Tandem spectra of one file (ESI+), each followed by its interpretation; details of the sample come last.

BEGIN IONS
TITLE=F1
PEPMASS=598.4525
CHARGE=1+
57.0340 100 C3H5O+
57.0704 4 C4H9+
59.0497 30 C3H7O+
69.0703 5 C5H9+
71.0860 5 C5H11+
81.0701 6 C6H9+
87.0442 7 C4H7O2+
89.0597 27 C4H9O2+
97.0652 7 C6H9O+
97.1010 6 C7H13+
99.0806 24 C6H11O+
101.0965 7 C6H13O+
111.1170 7 C8H15+
115.0754 12 C6H11O2+
117.0913 11 C6H13O2+
121.0644 4 C8H9O+
133.0861 16 C6H13O3+
157.1224 39 C9H17O2+
END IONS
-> Likely formula C30H60O10 ([M+NH4]+, ion C30H64NO10+). Likely class: Organooxygen compounds. (p = 0.92). tR 317 s.
Ranked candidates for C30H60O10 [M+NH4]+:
C=CCOCC(C)OCC(C)OCC(C)OCC(C)OCC(C)OCC(C)OCC(C)OCC(C)OCC(C)O (in silico) (18%)
C=CCOC(C)COC(C)COC(C)COC(C)COC(C)COC(C)COC(C)COC(C)COC(C)CO (in silico) (5%)
not listed (77%)

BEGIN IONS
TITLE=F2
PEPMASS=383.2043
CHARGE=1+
69.0340 7 C4H5O+
79.0545 3 C6H7+
81.0702 4 C6H9+
85.0645 4 C5H9O+
91.8997 2
105.0700 52 C8H9+
123.0417 6 C5H8NaO2+
167.0686 3 C7H12NaO3+
181.0489 5 C9H9O4+
217.7776 3
225.1107 3 C10H18NaO4+ (loss of C8H14O3)
239.1270 3
251.1262 12 C12H20NaO4+ (loss of C6H12O3)
365.1936 10 C18H30NaO6+ (loss of H2O)
383.2043 100 C18H32NaO7+ precursor
END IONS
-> Likely formula C18H32O7 ([M+Na]+, ion C18H32NaO7+). (p = 0.95). tR 168 s.

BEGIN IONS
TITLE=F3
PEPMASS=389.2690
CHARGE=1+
95.0856 17 C7H11+
157.1010 9 C12H13+
159.1166 9 C12H15+
197.1320 9 C15H17+ (loss of C9H20O4)
199.1486 11 C15H19+ (loss of C9H18O4)
209.1327 15 C16H17+ (loss of C8H20O4)
211.1483 10 C16H19+ (loss of C8H18O4)
225.1636 13 C17H21+ (loss of C7H16O4)
227.1431 15 C16H19O+ (loss of C8H18O3)
235.1487 14
245.1541 21 C16H21O2+ (loss of C8H16O2)
253.1590 16
271.1694 20 C18H23O2+ (loss of C6H14O2)
317.2267 29 C24H29+ (loss of H8O4)
335.2372 76 C24H31O+ (loss of 3 H2O)
353.2478 100 C24H33O2+ (loss of 2 H2O)
371.2586 44 C24H35O3+ (loss of H2O)
389.2706 20 C24H37O4+ precursor
END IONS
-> Ion formula C24H37O4+; adduct and structure open. Likely class: Steroids and steroid derivatives. (p = 1.00). tR 238 s.

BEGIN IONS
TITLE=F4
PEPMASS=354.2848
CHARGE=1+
55.0547 1
57.0704 2
59.0497 17 C3H7O+
83.0859 1
87.0442 9 C4H7O2+
89.0599 1
100.1121 1
101.0962 4 C6H13O+
103.0754 100 C5H11O2+
105.0336 8 C7H5O+
119.0703 3
149.0598 18
163.0755 2
163.1330 3
175.1328 3
197.0120 1
294.0840 1
END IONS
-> Likely formula C17H36O6 ([M+NH4]+, ion C17H40NO6+). Likely class: Organooxygen compounds. (p = 0.93). tR 289 s.
Ranked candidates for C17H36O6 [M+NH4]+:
CCCCOCCOCCOCOCCOCCOCCCC (42%)
not listed (58%)

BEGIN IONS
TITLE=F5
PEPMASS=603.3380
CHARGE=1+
55.0548 11 C4H7+
67.0547 11 C5H7+
69.0340 6 C4H5O+
81.0702 5 C6H9+
83.0856 15 C6H11+
97.1013 52 C7H13+
107.0856 17 C8H11+
125.0962 79 C8H13O+
135.0805 9 C9H11O+
153.0913 25 C9H13O2+
171.1013 16 C9H15O3+
189.1124 59 C9H17O4+
227.1281 100 C12H19O4+
245.1393 11 C12H21O5+
379.2118 7 C21H31O6+
397.2231 47 C21H33O7+
415.2332 47 C21H35O8+ (loss of C9H16O4)
567.3157 7 C30H47O10+ (loss of 2 H2O)
END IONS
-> Ion formula C30H51O12+; adduct and structure open. (p = 0.97). tR 283 s.

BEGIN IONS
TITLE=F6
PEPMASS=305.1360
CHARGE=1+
54.9297 3
121.0647 3 C8H9O+ (loss of C7H13NaO4)
123.0438 7 C7H7O2+ (loss of C8H15NaO3)
137.0598 7 C8H9O2+ (loss of C7H13NaO3)
139.0390 13 C7H7O3+ (loss of C8H15NaO2)
165.0543 4 C9H9O3+ (loss of C6H13NaO2)
166.1097 4
185.1126 4
232.0713 10 C11H13NaO4+•
275.0881 4
305.1364 100 C15H22NaO5+ precursor
END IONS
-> Likely formula C15H22O5 ([M+Na]+, ion C15H22NaO5+). (p = 1.00). tR 146 s.

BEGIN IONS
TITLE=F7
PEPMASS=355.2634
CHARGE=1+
81.0700 10 C6H9+
93.0700 8 C7H9+
95.0856 10 C7H11+
105.0700 10 C8H9+
107.0856 10 C8H11+
109.1010 6 C8H13+
119.0856 7 C9H11+
133.1008 7 C10H13+
145.1013 8 C11H13+
147.1173 8 C11H15+
159.1172 9 C12H15+ (loss of C12H20O2)
161.1329 7 C12H17+ (loss of C12H18O2)
173.1322 7 C13H17+ (loss of C11H18O2)
213.1641 15 C16H21+ (loss of C8H14O2)
241.1958 7 C18H25+ (loss of C6H10O2)
319.2437 6
337.2521 7 C24H33O+ (loss of H2O)
355.2643 100 C24H35O2+ precursor
END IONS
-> Ion formula C24H35O2+; adduct and structure open. Likely class: Steroids and steroid derivatives. (p = 1.00). tR 226 s.

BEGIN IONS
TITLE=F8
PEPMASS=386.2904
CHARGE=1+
60.0813 16 C3H10N+
67.0547 16 C5H7+
81.0701 17 C6H9+
83.0857 20 C6H11+
85.0286 38 C4H5O2+
95.0492 15 C6H7O+
95.0856 50 C7H11+
97.1012 7 C7H13+
98.9755 8
109.1012 46 C8H13+
116.9856 10
123.1170 10 C9H15+
134.9963 8
144.1020 7 C7H14NO2+
165.1640 18 C12H21+
183.1746 21 C12H23O+
215.0837 10
386.2906 100 C21H40NO5+ precursor
END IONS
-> CAR 14:1;O, C21H39NO5, [M+H]+; acylcarnitine by its class-specific fragments. Only the carbons, unsaturation and extra oxygens of the chain are known. tR 267 s.

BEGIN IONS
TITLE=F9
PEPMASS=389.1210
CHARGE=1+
68.8917 2
141.0582 3
177.0162 5 C7H6NaO4+
192.0394 100 C8H9NaO4+•
193.0474 3
389.1207 95 C18H22NaO8+ precursor
END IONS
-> Likely formula C18H22O8 ([M+Na]+, ion C18H22NaO8+). (p = 0.99). tR 160 s.
Ranked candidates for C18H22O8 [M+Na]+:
COc1cc(C(O)C(CO)Oc2c(OC)cc(O)cc2OC)ccc1O (15%)
COc1cc(C(O)COc2c(OC)cc(O)cc2OC)cc(OC)c1O (in silico) (3%)
not listed (82%)

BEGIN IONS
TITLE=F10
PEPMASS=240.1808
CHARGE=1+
72.0813 4
87.0441 13 C4H7O2+ (loss of C6H19NO3)
89.0599 67 C4H9O2+ (loss of C6H17NO3)
107.0703 12 C4H11O3+ (loss of C6H15NO2)
110.0605 5
121.0647 18 C8H9O+ (loss of C2H17NO4)
133.0863 27
140.0348 9
177.1121 9 C8H17O4+ (loss of C2H9NO)
183.2124 5
194.0803 11
194.1182 6
195.1230 100 C8H19O5+ (loss of C2H7N)
196.1332 9
199.0944 13
206.1577 5
222.0740 23
222.1123 5
END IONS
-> Likely formula C10H22O5 ([M+NH4]+, ion C10H26NO5+). Likely class: Organooxygen compounds. (p = 0.91). tR 28 s.
Ranked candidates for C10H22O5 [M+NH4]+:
3,6,9,12-Tetraoxatetradecan-1-ol, CCOCCOCCOCCOCCO (43%)
not listed (57%)

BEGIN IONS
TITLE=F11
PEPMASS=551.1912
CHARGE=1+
89.0600 2
105.0336 18 C7H5O+
149.0599 100 C9H9O2+
193.0861 12 C11H13O3+
END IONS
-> Ion formula C30H31O10+; adduct and structure open. Likely class: Benzene and substituted derivatives. (p = 0.99). tR 321 s.

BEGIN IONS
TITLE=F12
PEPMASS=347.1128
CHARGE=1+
123.0442 58 C7H7O2+
137.0602 15 C8H9O2+
139.0392 27 C7H7O3+
147.0447 32 C9H7O2+
149.0595 16 C9H9O2+ (loss of C9H10O5)
151.0392 100 C8H7O3+ (loss of C10H12O4)
165.0552 19 C9H9O3+ (loss of C9H10O4)
167.0706 58 C9H11O3+ (loss of C9H8O4)
173.0597 19 C11H9O2+ (loss of C7H10O5)
175.0756 56 C11H11O2+ (loss of C7H8O5)
177.0548 27 C10H9O3+ (loss of C8H10O4)
181.0861 55 C10H13O3+ (loss of C8H6O4)
191.0706 20 C11H11O3+ (loss of C7H8O4)
195.0650 31 C10H11O4+ (loss of C8H8O3)
301.1073 15 C17H17O5+ (loss of CH2O2)
303.0869 21 C16H15O6+ (loss of C2H4O)
329.1015 18 C18H17O6+ (loss of H2O)
347.1120 18 C18H19O7+ precursor
END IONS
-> Likely formula C18H18O7 ([M+H]+, ion C18H19O7+). (p = 0.73). tR 150 s.

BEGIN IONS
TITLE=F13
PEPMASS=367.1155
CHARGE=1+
57.0704 1 C4H9+
81.0700 1 C6H9+
85.0285 2 C4H5O2+
89.0596 1 C4H9O2+
95.0855 1 C7H11+
107.0854 1
133.1010 1
134.9841 1
135.0441 11 C8H7O2+
149.0599 1
152.9949 7 C3H6O5P+
162.9792 7 C4H4O5P+
180.9897 28 C4H6O6P+ (loss of C10H18O3)
199.0000 2 C4H8O7P+ (loss of C10H16O2)
237.0513 3
311.1265 1 C12H24O7P+ (loss of C2O2)
349.1997 1
367.1155 100 C14H24O9P+ precursor
END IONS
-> Formula only (level 4): ion C14H24O9P+; adduct uncertain. tR 260 s.

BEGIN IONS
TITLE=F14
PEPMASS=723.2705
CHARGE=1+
57.0704 4 C4H9+
69.0705 3
71.0859 4 C5H11+
73.0286 4 C3H5O2+
85.1012 4
87.0441 15 C4H7O2+
89.0599 40 C4H9O2+
95.0493 5 C6H7O+
99.0801 3
105.0336 100 C7H5O+
106.0368 3
121.0651 4 C8H9O+
133.0859 23 C6H13O3+
163.0755 85 C10H11O2+
177.1127 10 C8H17O4+
230.1022 3
273.9807 3
723.2728 5 C31H47O19+ precursor
END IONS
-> C31H47O19+ fits the precursor and fragments; [M+H]+ of C31H46O19. Structure not assigned. tR 324 s.

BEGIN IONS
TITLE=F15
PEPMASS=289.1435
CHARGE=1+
71.0858 2 C5H11+
81.0701 4 C6H9+
90.9766 3
91.0541 2 C7H7+ (loss of C10H14O4)
95.0858 3 C7H11+ (loss of C10H10O4)
105.0702 2 C8H9+ (loss of C9H12O4)
107.0857 2 C8H11+ (loss of C9H10O4)
117.0701 3 C9H9+ (loss of C8H12O4)
119.0853 2 C9H11+ (loss of C8H10O4)
135.0442 3 C8H7O2+ (loss of C9H14O2)
135.0808 2 C9H11O+ (loss of C8H10O3)
145.1014 3 C11H13+ (loss of C6H8O4)
161.0960 2 C11H13O+ (loss of C6H8O3)
163.1125 2 C11H15O+ (loss of C6H6O3)
245.1174 20 C15H17O3+ (loss of C2H4O)
271.1712 3
271.2051 2
289.1442 100 C17H21O4+ precursor
END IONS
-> Ion formula C17H21O4+; adduct and structure open. (p = 0.96). tR 271 s.

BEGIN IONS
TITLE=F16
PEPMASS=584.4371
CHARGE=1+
57.0705 55 C4H9+
59.0496 9
69.0703 7 C5H9+
71.0859 60 C5H11+
73.0652 6 C4H9O+
85.1014 45 C6H13+
87.0442 23 C4H7O2+
89.0599 96 C4H9O2+
99.1169 8 C7H15+
103.0391 100
103.0754 14
113.1327 6 C8H17+
117.0912 8 C6H13O2+
131.0705 8 C6H11O3+
133.0861 63 C6H13O3+
147.0652 11
177.1122 18 C8H17O4+
235.1181 5
END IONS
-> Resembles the [M+NH4]+ spectrum of Polidocanol (CCCCCCCCCCCCOCCOCCOCCOCCOCCOCCOCCOCCOCCO, m/z 600.4681); the precursor differs by -CH4. Ion C29H62NO10+, neutral C29H58O10. Treat the relationship as a lead only. tR 351 s.

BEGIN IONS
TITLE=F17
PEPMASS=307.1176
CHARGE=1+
95.0490 1
95.0855 1
105.0335 51 C7H5O+
149.0598 100 C9H9O2+ (loss of C7H10O4)
163.0754 47 C10H11O2+ (loss of C6H8O4)
193.0859 4
END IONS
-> Best ion formula, uncertain: C16H19O6+. (p = 0.89). tR 311 s.

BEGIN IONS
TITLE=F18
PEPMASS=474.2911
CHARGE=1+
70.9431 4
73.0291 6 C3H5O2+
83.9211 5
87.0443 100 C4H7O2+
89.0600 39 C4H9O2+
103.0392 23 C4H7O3+
113.0601 13 C6H9O2+
131.0701 16 C6H11O3+
133.0860 25 C6H13O3+
157.0856 5 C8H13O3+
175.0956 5
177.1125 11 C8H17O4+
181.0467 5
201.1118 6 C10H17O4+
408.9526 6
429.2447 6
END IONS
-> Likely formula C20H40O11 ([M+NH4]+, ion C20H44NO11+). Likely class: Organooxygen compounds. (p = 0.95). tR 149 s.
Ranked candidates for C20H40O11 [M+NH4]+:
CC(=O)OCCOCCOCCOCCOCCOCCOCCOCCOCCO (in silico) (23%)
not listed (77%)

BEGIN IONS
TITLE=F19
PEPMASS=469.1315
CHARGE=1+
95.0105 13 C3H4NaO2+
112.0133 12
113.0208 17 C3H6NaO3+
155.0698 6 C8H11O3+
185.0417 17 C6H10NaO5+
201.0374 11 C6H10NaO6+
202.0440 6
203.0529 11 C6H12NaO6+
209.0807 13 C11H13O4+
217.0468 7 C10H10NaO4+
232.0710 100 C11H13NaO4+•
233.0767 6
243.0838 9 C9H16NaO6+
259.0788 30 C9H16NaO7+
307.1167 7
317.0845 15 C11H18NaO9+ (loss of C8H8O3)
438.1505 15
439.1579 10
END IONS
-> Likely formula C19H26O12 ([M+Na]+, ion C19H26NaO12+). (p = 0.97). tR 138 s.

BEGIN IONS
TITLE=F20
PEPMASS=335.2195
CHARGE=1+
71.0494 1
85.0648 1
107.0854 1
109.0645 1
111.0806 1
123.0807 1
125.0963 3
133.1013 1
151.1118 1
235.0959 2
277.1777 66 C15H26NaO3+ (loss of C3H6O)
292.0977 3
306.0777 1
317.1726 1
317.2099 4 C18H30NaO3+ (loss of H2O)
320.0919 4
321.0998 8
335.2200 100 C18H32NaO4+ precursor
END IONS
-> Likely formula C18H32O4 ([M+Na]+, ion C18H32NaO4+). (p = 0.95). tR 217 s.

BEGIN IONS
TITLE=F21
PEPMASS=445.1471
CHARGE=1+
103.9519 1
118.9082 1
164.0287 1
177.0532 1 C8H10NaO3+
189.0531 1 C9H10NaO3+
205.0476 1 C9H10NaO4+
215.7847 1
216.2678 1
218.0553 4 C10H11NaO4+•
219.0634 1 C10H12NaO4+
248.0661 11 C11H13NaO5+•
249.0742 3 C11H14NaO5+ (loss of C10H12O4)
250.0815 1
304.3800 1
396.7950 1
397.1292 1
415.1371 13 C20H24NaO8+ (loss of CH2O)
445.1475 100 C21H26NaO9+ precursor
END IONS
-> Likely formula C21H26O9 ([M+Na]+, ion C21H26NaO9+). (p = 0.93). tR 160 s.
Ranked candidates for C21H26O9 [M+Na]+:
COc1cc(C(O)C(CO)Oc2c(OC)cc(C(=O)CCO)cc2OC)ccc1O (51%)
not listed (49%)

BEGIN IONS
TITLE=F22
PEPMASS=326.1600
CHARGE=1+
69.0983 3
71.0499 5 C4H7O+
95.0858 4 C7H11+
97.0650 4 C6H9O+
99.0440 16 C5H7O2+
105.0334 5 C7H5O+
131.1138 4
137.0970 4 C9H13O+ (loss of C7H11NO5)
143.0703 27 C7H11O3+ (loss of C9H13NO3)
149.0599 100 C9H9O2+ (loss of C7H15NO4)
154.1217 4
194.9712 4
290.1838 4
308.1952 5
END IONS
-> Likely formula C16H20O6 ([M+NH4]+, ion C16H24NO6+). Likely class: Benzene and substituted derivatives. (p = 0.97). tR 235 s.
Ranked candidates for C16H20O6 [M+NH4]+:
CC(=O)CCC(=O)OCCOCCOC(=O)c1ccccc1 (in silico) (20%)
not listed (80%)

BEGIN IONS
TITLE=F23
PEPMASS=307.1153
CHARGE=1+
73.0651 3 C4H9O+
87.0443 34 C4H7O2+
108.9907 3 C3H2NaO3+ (loss of C11H18O3)
113.0602 3 C6H9O2+ (loss of C8H11NaO4)
131.0705 3 C6H11O3+ (loss of C8H9NaO3)
133.1549 3
179.0677 4 C8H12NaO3+ (loss of C6H8O3)
243.0539 4
249.1096 5 C12H18NaO4+ (loss of C2H2O2)
289.1059 4 C14H18NaO5+ (loss of H2O)
289.1417 7
307.1153 100 C14H20NaO6+ precursor
END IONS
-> Likely formula C14H20O6 ([M+Na]+, ion C14H20NaO6+). (p = 0.92). tR 134 s.

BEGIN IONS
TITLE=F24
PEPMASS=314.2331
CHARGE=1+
60.0813 10 C3H10N+
69.0703 3
81.0699 1
83.0859 1
85.0286 100 C4H5O2+
107.0853 1
135.1168 4 C10H15+ (loss of C7H17NO4)
144.1020 3
153.1274 4 C10H17O+ (loss of C7H15NO3)
171.1380 1
255.1596 10 C14H23O4+ (loss of C3H9N)
278.2204 2
296.2312 1
314.2330 43 C17H32NO4+ precursor
END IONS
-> C17H32NO4, seen as [M]+: CAR 10:1. (acylcarnitine). tR 229 s.

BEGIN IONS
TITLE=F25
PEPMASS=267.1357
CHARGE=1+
57.0704 4 C4H9+
67.0548 2
69.0703 2
71.0860 3
81.0702 4
93.0699 2
95.0856 4 C7H11+ (loss of C4H13O5P)
98.9842 100 H4O4P+ (loss of C11H20O)
109.0051 4 C2H6O3P+ (loss of C9H18O2)
109.1012 2
116.9948 3
136.9999 86 C3H6O4P+ (loss of C8H18O)
155.0105 14 C3H8O5P+ (loss of C8H16)
155.0468 9 C4H12O4P+ (loss of C7H12O)
167.1069 2
197.0117 3
211.0733 11 C7H16O5P+ (loss of C4H8)
211.1085 3
END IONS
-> Likely formula C11H23O5P ([M+H]+, ion C11H24O5P+). Likely class: Organic phosphonic acids and derivatives. (p = 0.97). tR 313 s.

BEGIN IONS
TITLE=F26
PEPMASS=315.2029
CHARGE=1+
66.9903 7
70.0655 13 C4H8N+
90.8930 6
112.0868 10 C5H10N3+
115.0860 6 C5H11N2O+
116.0707 8 C5H10NO2+ (loss of C9H17N3O2)
141.0910 58 C8H13O2+ (loss of C6H14N4O2)
158.0924 20 C6H12N3O2+ (loss of C8H15NO2)
163.0408 7
175.1192 33 C6H15N4O2+ (loss of C8H12O2)
178.2080 7
231.0071 7
237.1594 10 C13H21N2O2+ (loss of CH6N2O2)
315.2032 100 C14H27N4O4+ precursor
END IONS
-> Level 3: related to the [M+H]+ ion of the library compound, CCCC=CC(=O)NC(CCCNC(=N)N)C(=O)O, with +C2H4O (+44.0262 Da). That gives C14H26N4O4 ([M+H]+). The link is tentative. tR 130 s.

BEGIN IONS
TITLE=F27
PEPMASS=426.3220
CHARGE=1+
55.0548 4 C4H7+
81.0702 7 C6H9+
93.0701 5 C7H9+
105.0334 5
107.0857 8 C8H11+
109.1010 4 C8H13+
119.0856 6 C9H11+
121.1011 4 C9H13+
123.0440 5
133.1013 4 C10H13+
145.1018 7 C11H13+
159.1179 4 C12H15+
161.1329 4 C12H17+
213.1637 6 C16H21+
245.1543 5
337.2523 8 C24H33O+ (loss of H11NO4)
355.2637 100 C24H35O2+ (loss of H9NO3)
373.2751 26 C24H37O3+ (loss of 2 H2O + NH3)
END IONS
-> Level 3: C24H40O5 | [M+NH4]+ | cholic acid or isomer | CC(CCC(=O)O)C1CCC2C3C(O)CC4CC(O)CCC4(C)C3CC(O)C12C. Class: Lipids and lipid-like molecules / Steroids and steroid derivatives. tR 257 s.

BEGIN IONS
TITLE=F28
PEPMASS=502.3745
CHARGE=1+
57.0704 18 C4H9+
71.0859 37 C5H11+
85.1014 22 C6H13+
87.0442 8 C4H7O2+
89.0599 100
93.0700 4
121.0649 43 C8H9O+
133.0860 60
147.0805 10 C10H11O+
149.0961 3
165.0912 29 C10H13O2+
177.1124 15
209.1174 10 C12H17O3+
247.2060 17 C17H27O+
271.1538 4
291.2321 21
359.2068 30 C18H31O7+ (loss of C9H21N)
485.3477 12 C27H49O7+ (loss of NH3)
END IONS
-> Ion formula C27H52NO7+; adduct and structure open. Likely class: Benzene and substituted derivatives. (p = 1.00). tR 343 s.

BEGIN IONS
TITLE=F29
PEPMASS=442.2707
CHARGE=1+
56.0507 2
66.0771 2
72.0811 9 C4H10N+
89.0595 2
107.0493 14 C7H7O+
149.0601 7 C9H9O2+
205.1334 4
206.1178 100 C12H16NO2+
214.0832 2
220.1345 10
277.1918 3
425.2449 2
442.2707 74 C25H36N3O4+ precursor
END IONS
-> Likely formula C25H35N3O4 ([M+H]+, ion C25H36N3O4+). Likely class: Phenols. (p = 0.94). tR 157 s.
Ranked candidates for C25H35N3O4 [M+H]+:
NCCCCN(CCCNC(=O)CCc1ccc(O)cc1)C(=O)CCc1ccc(O)cc1 (in silico) (17%)
O=C(CCc1ccc(O)cc1)NCCCCNCCCNC(=O)CCc1ccc(O)cc1 (in silico) (3%)
not listed (80%)

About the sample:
Species: Homo sapiens
MS platform: Q Exactive
Study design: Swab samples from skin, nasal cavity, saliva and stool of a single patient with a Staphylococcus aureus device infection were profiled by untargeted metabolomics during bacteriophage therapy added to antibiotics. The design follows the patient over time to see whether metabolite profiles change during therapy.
Clinical group: Staphylococcus aureus device infection
Method: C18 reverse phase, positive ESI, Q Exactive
Material: feces swab
Extract: ethanol-water (9:1)
Time: day 11
Treatment: bacteriophage therapy with antibiotics
Dataset: Bacteriophage
MassIVE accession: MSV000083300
